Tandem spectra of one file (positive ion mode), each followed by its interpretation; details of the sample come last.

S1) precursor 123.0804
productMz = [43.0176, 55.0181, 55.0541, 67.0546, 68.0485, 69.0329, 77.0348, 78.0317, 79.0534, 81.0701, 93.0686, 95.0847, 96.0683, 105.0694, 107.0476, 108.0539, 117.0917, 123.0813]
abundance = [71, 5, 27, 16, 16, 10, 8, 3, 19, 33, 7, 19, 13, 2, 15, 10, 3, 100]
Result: Ion formula C8H11O+; adduct and structure open. tR 20.5 min.
Peak assignments: 43.0176: C2H3O+ (C6H8 lost) | 55.0181: C3H3O+ (C5H8 lost) | 55.0541: C4H7+ (C4H4O lost) | 67.0546: C5H7+ (C3H4O lost) | 69.0329: C4H5O+ (C4H6 lost) | 79.0534: C6H7+ (C2H4O lost) | 81.0701: C6H9+ (C2H2O lost) | 95.0847: C7H11+ (CO lost) | 123.0813: C8H11O+ precursor

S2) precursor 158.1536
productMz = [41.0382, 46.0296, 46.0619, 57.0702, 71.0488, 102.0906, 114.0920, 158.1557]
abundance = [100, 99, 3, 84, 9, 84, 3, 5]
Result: C9H20NO+; most likely C9H19NO as [M+H]+. No structure assigned. tR 20.5 min.
Peak assignments: 41.0382: C3H5+ | 46.0296: CH4NO+ | 57.0702: C4H9+ | 71.0488: C4H7O+ (C5H13N lost) | 102.0906: C5H12NO+ (C4H8 lost) | 158.1557: C9H20NO+ precursor

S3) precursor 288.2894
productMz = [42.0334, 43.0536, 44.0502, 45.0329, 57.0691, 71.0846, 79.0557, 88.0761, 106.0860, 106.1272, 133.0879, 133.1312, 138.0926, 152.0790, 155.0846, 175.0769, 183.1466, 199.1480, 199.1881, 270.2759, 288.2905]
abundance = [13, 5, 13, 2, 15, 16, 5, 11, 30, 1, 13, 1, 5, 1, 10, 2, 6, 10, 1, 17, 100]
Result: Ion formula C17H38NO2+; adduct and structure open. tR 20.8 min.
Possible structures for C17H34O2 [M+NH4]+ (probability): Methyl hexadecanoate, CCCCCCCCCCCCCCCC(=O)OC: 17% | FA 17:0, CCCCCCCCCCCCCCCCC(=O)O: 8% | none of these: 75%
Peak assignments: 42.0334: C2H4N+ | 43.0536: C3H7+ | 44.0502: C2H6N+ | 45.0329: C2H5O+ | 57.0691: C4H9+ | 71.0846: C5H11+ | 88.0761: C4H10NO+ | 106.0860: C4H12NO2+ | 288.2905: C17H38NO2+ precursor

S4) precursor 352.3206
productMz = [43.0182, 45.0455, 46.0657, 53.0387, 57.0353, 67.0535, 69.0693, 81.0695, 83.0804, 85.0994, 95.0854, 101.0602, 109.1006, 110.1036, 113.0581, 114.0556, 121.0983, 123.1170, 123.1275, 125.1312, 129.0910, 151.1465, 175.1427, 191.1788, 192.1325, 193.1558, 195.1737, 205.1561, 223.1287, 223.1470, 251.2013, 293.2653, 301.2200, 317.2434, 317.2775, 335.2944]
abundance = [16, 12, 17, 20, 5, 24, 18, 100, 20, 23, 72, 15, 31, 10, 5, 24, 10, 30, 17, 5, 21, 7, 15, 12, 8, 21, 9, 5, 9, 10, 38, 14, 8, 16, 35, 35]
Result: Ion formula C22H42NO2+; adduct and structure open. tR 20.9 min.
Peak assignments: 43.0182: C2H3O+ | 53.0387: C4H5+ | 67.0535: C5H7+ | 69.0693: C5H9+ | 81.0695: C6H9+ | 95.0854: C7H11+ | 101.0602: C5H9O2+ | 109.1006: C8H13+ | 123.1170: C9H15+ | 129.0910: C7H13O2+ | 191.1788: C14H23+ | 195.1737: C13H23O+ | 251.2013: C16H27O2+ | 335.2944: C22H39O2+ (NH3 lost)

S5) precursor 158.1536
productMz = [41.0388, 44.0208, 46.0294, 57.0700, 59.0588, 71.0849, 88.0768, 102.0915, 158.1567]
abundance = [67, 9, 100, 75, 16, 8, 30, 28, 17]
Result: C9H20NO+; most likely C9H19NO as [M+H]+. No structure assigned. tR 21.4 min.
Peak assignments: 41.0388: C3H5+ | 46.0294: CH4NO+ | 57.0700: C4H9+ | 71.0849: C5H11+ (C4H9NO lost) | 102.0915: C5H12NO+ (C4H8 lost)

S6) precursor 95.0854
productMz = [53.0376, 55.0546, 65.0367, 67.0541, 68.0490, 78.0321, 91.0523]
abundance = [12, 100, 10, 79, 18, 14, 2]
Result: Ion formula C7H11+; adduct and structure open. tR 21.5 min.
Peak assignments: 53.0376: C4H5+ (C3H6 lost) | 55.0546: C4H7+ (C3H4 lost) | 67.0541: C5H7+ (C2H4 lost)

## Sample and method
Species: Homo sapiens
MS platform: 6545 Q-TOF LC/MS
Dose: 2 uL injection
Project: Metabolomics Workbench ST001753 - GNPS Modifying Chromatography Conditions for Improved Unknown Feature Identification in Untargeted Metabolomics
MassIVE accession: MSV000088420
